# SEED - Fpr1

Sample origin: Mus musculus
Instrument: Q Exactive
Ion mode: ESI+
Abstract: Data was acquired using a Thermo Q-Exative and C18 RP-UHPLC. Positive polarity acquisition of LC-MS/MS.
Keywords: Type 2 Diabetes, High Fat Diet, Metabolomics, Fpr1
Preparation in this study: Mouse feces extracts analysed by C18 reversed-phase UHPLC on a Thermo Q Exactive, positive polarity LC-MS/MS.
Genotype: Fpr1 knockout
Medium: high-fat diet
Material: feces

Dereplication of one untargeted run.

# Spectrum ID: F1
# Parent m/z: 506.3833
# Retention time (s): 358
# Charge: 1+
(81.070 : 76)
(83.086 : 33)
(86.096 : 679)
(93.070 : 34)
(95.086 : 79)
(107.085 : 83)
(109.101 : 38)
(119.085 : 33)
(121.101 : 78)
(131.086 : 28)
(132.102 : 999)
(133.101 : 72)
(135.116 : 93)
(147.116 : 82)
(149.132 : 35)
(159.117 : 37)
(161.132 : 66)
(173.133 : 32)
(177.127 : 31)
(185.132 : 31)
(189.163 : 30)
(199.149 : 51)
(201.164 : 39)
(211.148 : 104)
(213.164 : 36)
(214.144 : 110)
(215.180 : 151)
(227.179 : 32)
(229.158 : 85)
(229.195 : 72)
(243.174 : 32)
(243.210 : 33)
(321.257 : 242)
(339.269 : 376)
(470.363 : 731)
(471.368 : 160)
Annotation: Likely formula C30H51NO5 ([M+H]+, ion C30H52NO5+). Class: Steroids and steroid derivatives.
Fragment ions: 81.070 = C6H9+ | 86.096 = C5H12N+ | 95.086 = C7H11+ | 107.085 = C8H11+ | 121.101 = C9H13+ | 132.102 = C6H14NO2+ | 133.101 = C10H13+ | 135.116 = C10H15+ | 147.116 = C11H15+ | 161.132 = C12H17+ | 199.149 = C15H19+ | 211.148 = C16H19+ | 214.144 = C11H20NO3+ | 215.180 = C16H23+ | 229.158 = C16H21O+ | 229.195 = C17H25+ | 470.363 = C30H48NO3+
Possible structures for C30H51NO5 [M+H]+ (probability): leucinodeoxycholic acid, CC(C)CC(NC(=O)CCC(C)C1CCC2C3CCC4CC(O)CCC4(C)C3CC(O)C12C)C(=O)O: 49% | Ile-DCA, CCC(C)C(NC(=O)CCC(C)C1CCC2C3CCC4CC(O)CCC4(C)C3CC(O)C12C)C(=O)O: 11% | Leucine conjugated chenodeoxycholic acid, CC(C)CC(NC(=O)CCC(C)C1CCC2C3C(O)CC4CC(O)CCC4(C)C3CCC12C)C(=O)O: 3% | other: 37%

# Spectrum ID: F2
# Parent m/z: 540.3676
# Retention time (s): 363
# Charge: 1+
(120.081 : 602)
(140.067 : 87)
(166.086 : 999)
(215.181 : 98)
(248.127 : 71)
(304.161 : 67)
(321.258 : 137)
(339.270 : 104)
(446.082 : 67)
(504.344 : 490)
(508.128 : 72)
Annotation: Phenylalanine conjugated chenodeoxycholic acid, CC(CCC(=O)NC(Cc1ccccc1)C(=O)O)C1CCC2C3C(O)CC4CC(O)CCC4(C)C3CCC12C or a close isomer (C33H49NO5, [M+H]+).
Fragment ions: 120.081 = C8H10N+ | 166.086 = C9H12NO2+ | 248.127 = C14H18NO3+ | 321.258 = C24H33+
Possible structures for C33H49NO5 [M+H]+ (probability): Phe-DCA, CC(CCC(=O)NC(Cc1ccccc1)C(=O)O)C1CCC2C3CCC4CC(O)CCC4(C)C3CC(O)C12C: 30% | Phenylalanine conjugated chenodeoxycholic acid, CC(CCC(=O)NC(Cc1ccccc1)C(=O)O)C1CCC2C3C(O)CC4CC(O)CCC4(C)C3CCC12C: 5% | other: 65%

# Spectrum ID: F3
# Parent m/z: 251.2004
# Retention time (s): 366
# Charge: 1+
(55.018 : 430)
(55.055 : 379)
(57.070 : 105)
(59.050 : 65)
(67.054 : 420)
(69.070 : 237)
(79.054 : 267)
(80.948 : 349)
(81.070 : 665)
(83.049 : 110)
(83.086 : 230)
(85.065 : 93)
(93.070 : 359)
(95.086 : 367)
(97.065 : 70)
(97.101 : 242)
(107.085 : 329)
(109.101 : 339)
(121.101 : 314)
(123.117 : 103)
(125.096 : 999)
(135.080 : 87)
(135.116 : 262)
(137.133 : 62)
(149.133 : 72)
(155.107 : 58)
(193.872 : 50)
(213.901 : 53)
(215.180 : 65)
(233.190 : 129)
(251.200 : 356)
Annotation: Ion formula C16H27O2+; adduct and structure open.
Fragment ions: 55.018 = C3H3O+ | 55.055 = C4H7+ | 57.070 = C4H9+ | 59.050 = C3H7O+ | 67.054 = C5H7+ | 69.070 = C5H9+ | 79.054 = C6H7+ | 81.070 = C6H9+ | 83.049 = C5H7O+ | 83.086 = C6H11+ | 85.065 = C5H9O+ | 93.070 = C7H9+ | 95.086 = C7H11+ | 97.065 = C6H9O+ | 97.101 = C7H13+ | 107.085 = C8H11+ | 109.101 = C8H13+ | 121.101 = C9H13+ | 123.117 = C9H15+ | 125.096 = C8H13O+ | 135.080 = C9H11O+ | 135.116 = C10H15+ | 137.133 = C10H17+ | 149.133 = C11H17+ | 155.107 = C9H15O2+ | 215.180 = C16H23+ | 233.190 = C16H25O+ | 251.200 = C16H27O2+ (precursor)

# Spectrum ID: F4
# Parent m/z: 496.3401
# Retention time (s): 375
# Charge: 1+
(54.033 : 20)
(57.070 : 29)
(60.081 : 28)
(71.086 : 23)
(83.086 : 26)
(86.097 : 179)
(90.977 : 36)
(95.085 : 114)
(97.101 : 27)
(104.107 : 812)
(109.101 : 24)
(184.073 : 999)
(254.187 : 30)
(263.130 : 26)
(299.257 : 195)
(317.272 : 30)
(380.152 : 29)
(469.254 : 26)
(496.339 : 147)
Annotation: [M+H]+ of LPC 16:0, C24H50NO7P (rule-based lipid annotation).
Fragment ions: 86.097 = C5H12N+ | 95.085 = C7H11+ | 104.107 = C5H14NO+ | 184.073 = C5H15NO4P+ | 299.257 = C18H35O3+ | 496.339 = C24H51NO7P+ (precursor)

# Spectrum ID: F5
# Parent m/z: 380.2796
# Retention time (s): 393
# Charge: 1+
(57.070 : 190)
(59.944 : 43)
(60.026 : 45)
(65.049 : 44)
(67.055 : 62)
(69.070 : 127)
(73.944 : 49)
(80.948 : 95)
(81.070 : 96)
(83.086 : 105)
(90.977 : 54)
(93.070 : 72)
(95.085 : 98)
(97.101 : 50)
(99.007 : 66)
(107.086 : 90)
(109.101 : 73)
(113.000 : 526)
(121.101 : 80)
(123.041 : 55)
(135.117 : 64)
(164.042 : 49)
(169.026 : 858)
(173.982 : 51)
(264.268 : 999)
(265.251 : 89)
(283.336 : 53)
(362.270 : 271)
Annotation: Ion formula C22H38NO4+; adduct and structure open.
Fragment ions: 57.070 = C4H9+ | 67.055 = C5H7+ | 69.070 = C5H9+ | 81.070 = C6H9+ | 83.086 = C6H11+ | 93.070 = C7H9+ | 95.085 = C7H11+ | 97.101 = C7H13+ | 99.007 = C4H3O3+ | 107.086 = C8H11+ | 109.101 = C8H13+ | 121.101 = C9H13+ | 135.117 = C10H15+ | 264.268 = C18H34N+ | 362.270 = C22H36NO3+

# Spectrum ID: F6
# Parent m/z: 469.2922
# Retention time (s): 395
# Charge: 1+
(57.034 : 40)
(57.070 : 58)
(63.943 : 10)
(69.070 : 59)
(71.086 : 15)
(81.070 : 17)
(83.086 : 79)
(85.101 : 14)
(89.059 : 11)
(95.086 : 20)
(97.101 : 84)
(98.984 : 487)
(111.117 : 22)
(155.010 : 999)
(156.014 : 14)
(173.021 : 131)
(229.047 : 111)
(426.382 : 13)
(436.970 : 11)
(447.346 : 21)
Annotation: [M+H]+ of LPG O-16:1, C22H45O8P.
Fragment ions: 57.070 = C4H9+ | 69.070 = C5H9+ | 83.086 = C6H11+ | 97.101 = C7H13+ | 98.984 = H4O4P+ | 155.010 = C3H8O5P+ | 173.021 = C3H10O6P+ | 229.047 = C6H14O7P+

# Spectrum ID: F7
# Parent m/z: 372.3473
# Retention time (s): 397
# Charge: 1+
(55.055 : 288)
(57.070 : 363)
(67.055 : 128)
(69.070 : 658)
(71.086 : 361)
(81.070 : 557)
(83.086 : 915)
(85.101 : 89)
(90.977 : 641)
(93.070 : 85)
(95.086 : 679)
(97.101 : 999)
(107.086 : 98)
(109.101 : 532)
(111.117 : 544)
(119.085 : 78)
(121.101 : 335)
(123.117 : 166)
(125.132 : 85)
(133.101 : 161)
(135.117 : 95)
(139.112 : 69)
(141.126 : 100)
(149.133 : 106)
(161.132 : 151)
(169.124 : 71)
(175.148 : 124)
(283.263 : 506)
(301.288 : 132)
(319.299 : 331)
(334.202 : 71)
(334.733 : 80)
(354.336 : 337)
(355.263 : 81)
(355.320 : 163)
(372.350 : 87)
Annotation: Ion formula C22H46NO3+; adduct and structure open.
Fragment ions: 55.055 = C4H7+ | 57.070 = C4H9+ | 67.055 = C5H7+ | 69.070 = C5H9+ | 71.086 = C5H11+ | 81.070 = C6H9+ | 83.086 = C6H11+ | 85.101 = C6H13+ | 93.070 = C7H9+ | 95.086 = C7H11+ | 97.101 = C7H13+ | 107.086 = C8H11+ | 109.101 = C8H13+ | 111.117 = C8H15+ | 119.085 = C9H11+ | 121.101 = C9H13+ | 123.117 = C9H15+ | 125.132 = C9H17+ | 133.101 = C10H13+ | 135.117 = C10H15+ | 139.112 = C9H15O+ | 141.126 = C9H17O+ | 149.133 = C11H17+ | 161.132 = C12H17+ | 175.148 = C13H19+ | 283.263 = C18H35O2+ | 301.288 = C22H37+ | 319.299 = C22H39O+ | 354.336 = C22H44NO2+ | 355.320 = C22H43O3+ | 372.350 = C22H46NO3+ (precursor)

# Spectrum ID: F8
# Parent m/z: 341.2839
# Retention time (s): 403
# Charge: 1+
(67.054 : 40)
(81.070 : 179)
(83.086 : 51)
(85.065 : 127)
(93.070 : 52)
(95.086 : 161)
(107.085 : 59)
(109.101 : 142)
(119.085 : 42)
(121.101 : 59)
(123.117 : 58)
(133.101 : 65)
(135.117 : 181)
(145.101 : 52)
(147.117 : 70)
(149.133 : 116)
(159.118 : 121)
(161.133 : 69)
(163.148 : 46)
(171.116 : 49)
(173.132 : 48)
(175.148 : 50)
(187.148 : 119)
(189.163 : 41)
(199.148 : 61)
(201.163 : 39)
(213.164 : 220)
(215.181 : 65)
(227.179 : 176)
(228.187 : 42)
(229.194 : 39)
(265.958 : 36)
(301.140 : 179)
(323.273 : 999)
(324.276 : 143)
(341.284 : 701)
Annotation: Ion formula C24H37O+; adduct and structure open. Class: Steroids and steroid derivatives.
Fragment ions: 67.054 = C5H7+ | 81.070 = C6H9+ | 83.086 = C6H11+ | 85.065 = C5H9O+ | 93.070 = C7H9+ | 95.086 = C7H11+ | 107.085 = C8H11+ | 109.101 = C8H13+ | 119.085 = C9H11+ | 121.101 = C9H13+ | 123.117 = C9H15+ | 133.101 = C10H13+ | 135.117 = C10H15+ | 145.101 = C11H13+ | 147.117 = C11H15+ | 149.133 = C11H17+ | 159.118 = C12H15+ | 161.133 = C12H17+ | 163.148 = C12H19+ | 171.116 = C13H15+ | 173.132 = C13H17+ | 175.148 = C13H19+ | 187.148 = C14H19+ | 189.163 = C14H21+ | 199.148 = C15H19+ | 213.164 = C16H21+ | 227.179 = C17H23+ | 323.273 = C24H35+ | 341.284 = C24H37O+ (precursor)
Possible structures (probability): CC(CCC=O)C1CCC2C3CCC4CC(O)CCC4(C)C3=CCC12C as [M+H-H2O]+: 4% | CC(=O)CCCC1CCC2C3CC=C4CC(O)CCC4(C)C3CCC12C as [M+H-H2O]+: 3% | Lithocholic acid, CC(CCC(=O)O)C1CCC2C3CCC4CC(O)CCC4(C)C3CCC12C as [M+H-2H2O]+: 3% | other: 90%

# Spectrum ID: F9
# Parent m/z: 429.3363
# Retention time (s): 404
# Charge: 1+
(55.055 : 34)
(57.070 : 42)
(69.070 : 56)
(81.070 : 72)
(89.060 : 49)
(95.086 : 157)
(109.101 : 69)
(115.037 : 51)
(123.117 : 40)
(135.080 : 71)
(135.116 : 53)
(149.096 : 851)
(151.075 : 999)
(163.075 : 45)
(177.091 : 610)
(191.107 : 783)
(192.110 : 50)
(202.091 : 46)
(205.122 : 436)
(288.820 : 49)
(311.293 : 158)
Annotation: Ion formula C28H45O3+; adduct and structure open.
Fragment ions: 57.070 = C4H9+ | 69.070 = C5H9+ | 81.070 = C6H9+ | 95.086 = C7H11+ | 109.101 = C8H13+ | 123.117 = C9H15+ | 135.080 = C9H11O+ | 135.116 = C10H15+ | 149.096 = C10H13O+ | 151.075 = C9H11O2+ | 163.075 = C10H11O2+ | 177.091 = C11H13O2+ | 191.107 = C12H15O2+ | 205.122 = C13H17O2+ | 311.293 = C20H39O2+
Possible structures for C28H44O3 [M+H]+ (probability): CC(C)=CCCC(C)=CCCC(C)=CCCC(C)(O)CCc1c(C)c(O)cc(C)c1O: 6% | CC(C)=CCCC(C)=CCCC(C)=CCCC(C)(O)CCc1cc(O)c(C)c(C)c1O: 5% | CC(=CCCC1(C)CCc2cc(O)c(C)c(C)c2O1)CCC=C(C)CCCC(C)CO (in silico): 3% | other: 86%

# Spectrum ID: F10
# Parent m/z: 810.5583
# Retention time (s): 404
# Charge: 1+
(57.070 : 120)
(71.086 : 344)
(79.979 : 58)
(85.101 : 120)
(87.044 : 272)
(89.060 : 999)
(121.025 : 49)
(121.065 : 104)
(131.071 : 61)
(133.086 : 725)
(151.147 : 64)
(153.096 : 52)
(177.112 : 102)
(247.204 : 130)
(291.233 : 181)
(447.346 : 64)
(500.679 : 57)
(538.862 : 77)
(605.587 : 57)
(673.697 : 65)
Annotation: Likely formula C41H76O14 ([M+NH4]+, ion C41H80NO14+).
Fragment ions: 57.070 = C4H9+ | 71.086 = C5H11+ | 85.101 = C6H13+ | 87.044 = C4H7O2+ | 89.060 = C4H9O2+ | 121.065 = C8H9O+ | 133.086 = C6H13O3+ | 177.112 = C8H17O4+
Possible structures for C41H76O14 [M+NH4]+ (probability): CCCCCCCCCc1ccc(OCCOCCOCCOCCOCCOCCOCCOCCOCCOCCOCCOCCOCCO)cc1: 46% | CCCCCCC(C)(C)c1ccc(OCCOCCOCCOCCOCCOCCOCCOCCOCCOCCOCCOCCOCCO)cc1: 7% | CCC(C)CCC(CC)c1ccc(OCCOCCOCCOCCOCCOCCOCCOCCOCCOCCOCCOCCOCCO)cc1: 5% | CCCCCC(C)(CC)c1ccc(OCCOCCOCCOCCOCCOCCOCCOCCOCCOCCOCCOCCOCCO)cc1: 4% | other: 38%

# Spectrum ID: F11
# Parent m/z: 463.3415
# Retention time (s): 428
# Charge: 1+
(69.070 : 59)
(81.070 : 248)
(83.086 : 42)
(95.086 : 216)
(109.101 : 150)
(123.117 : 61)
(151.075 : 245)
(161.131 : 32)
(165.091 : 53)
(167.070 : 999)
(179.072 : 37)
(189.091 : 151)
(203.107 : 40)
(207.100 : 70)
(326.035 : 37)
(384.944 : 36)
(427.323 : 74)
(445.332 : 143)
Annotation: Ion formula C28H47O5+; adduct and structure open.
Fragment ions: 69.070 = C5H9+ | 81.070 = C6H9+ | 83.086 = C6H11+ | 95.086 = C7H11+ | 109.101 = C8H13+ | 123.117 = C9H15+ | 151.075 = C9H11O2+ | 165.091 = C10H13O2+ | 167.070 = C9H11O3+ | 189.091 = C12H13O2+ | 203.107 = C13H15O2+ | 445.332 = C28H45O4+

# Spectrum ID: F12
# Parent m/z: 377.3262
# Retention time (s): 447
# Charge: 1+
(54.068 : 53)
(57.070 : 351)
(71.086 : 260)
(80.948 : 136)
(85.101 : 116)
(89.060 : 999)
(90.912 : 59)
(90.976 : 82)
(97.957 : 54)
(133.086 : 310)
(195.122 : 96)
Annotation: Ion formula C21H45O5+; adduct and structure open.
Fragment ions: 57.070 = C4H9+ | 71.086 = C5H11+ | 85.101 = C6H13+ | 195.122 = C8H19O5+

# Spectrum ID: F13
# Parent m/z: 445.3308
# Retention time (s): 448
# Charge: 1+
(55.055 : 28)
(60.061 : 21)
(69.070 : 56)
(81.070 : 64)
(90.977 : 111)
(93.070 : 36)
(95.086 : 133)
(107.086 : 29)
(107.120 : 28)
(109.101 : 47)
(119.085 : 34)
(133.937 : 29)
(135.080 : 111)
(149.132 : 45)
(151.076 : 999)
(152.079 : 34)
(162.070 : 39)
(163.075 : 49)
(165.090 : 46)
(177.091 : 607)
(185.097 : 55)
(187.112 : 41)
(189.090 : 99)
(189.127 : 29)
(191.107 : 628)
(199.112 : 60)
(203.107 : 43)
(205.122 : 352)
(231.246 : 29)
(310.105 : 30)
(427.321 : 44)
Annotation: Ion formula C28H45O4+; adduct and structure open. Class: Prenol lipids.
Fragment ions: 69.070 = C5H9+ | 81.070 = C6H9+ | 95.086 = C7H11+ | 109.101 = C8H13+ | 135.080 = C9H11O+ | 149.132 = C11H17+ | 151.076 = C9H11O2+ | 163.075 = C10H11O2+ | 165.090 = C10H13O2+ | 177.091 = C11H13O2+ | 185.097 = C13H13O+ | 187.112 = C13H15O+ | 191.107 = C12H15O2+ | 199.112 = C14H15O+ | 203.107 = C13H15O2+ | 205.122 = C13H17O2+ | 427.321 = C28H43O3+

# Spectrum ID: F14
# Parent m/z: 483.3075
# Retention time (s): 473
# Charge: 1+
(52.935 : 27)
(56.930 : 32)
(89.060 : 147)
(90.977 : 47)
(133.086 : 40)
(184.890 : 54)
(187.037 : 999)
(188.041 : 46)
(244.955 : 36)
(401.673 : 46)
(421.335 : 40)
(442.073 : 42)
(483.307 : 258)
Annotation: Ion formula C28H44NaO5+; adduct and structure open. This ion alone may not settle the call.
Fragment ions: 187.037 = C9H8NaO3+ | 483.307 = C28H44NaO5+ (precursor)

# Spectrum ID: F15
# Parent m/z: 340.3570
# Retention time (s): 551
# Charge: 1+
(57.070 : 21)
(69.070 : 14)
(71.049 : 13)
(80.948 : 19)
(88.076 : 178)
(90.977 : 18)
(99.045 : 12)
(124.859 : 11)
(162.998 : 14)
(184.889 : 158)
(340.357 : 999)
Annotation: Likely formula C22H45NO ([M+H]+, ion C22H46NO+).
Fragment ions: 57.070 = C4H9+ | 69.070 = C5H9+ | 71.049 = C4H7O+ | 88.076 = C4H10NO+ | 340.357 = C22H46NO+ (precursor)
Possible structures for C22H45NO [M+H]+ (probability): N-octadecylbutanamide, CCCCCCCCCCCCCCCCCCNC(=O)CCC: 19% | 2-methyl-N-octadecylpropanamide, CCCCCCCCCCCCCCCCCCNC(=O)C(C)C: 5% | Docosanamide, CCCCCCCCCCCCCCCCCCCCCC(N)=O: 5% | other: 71%
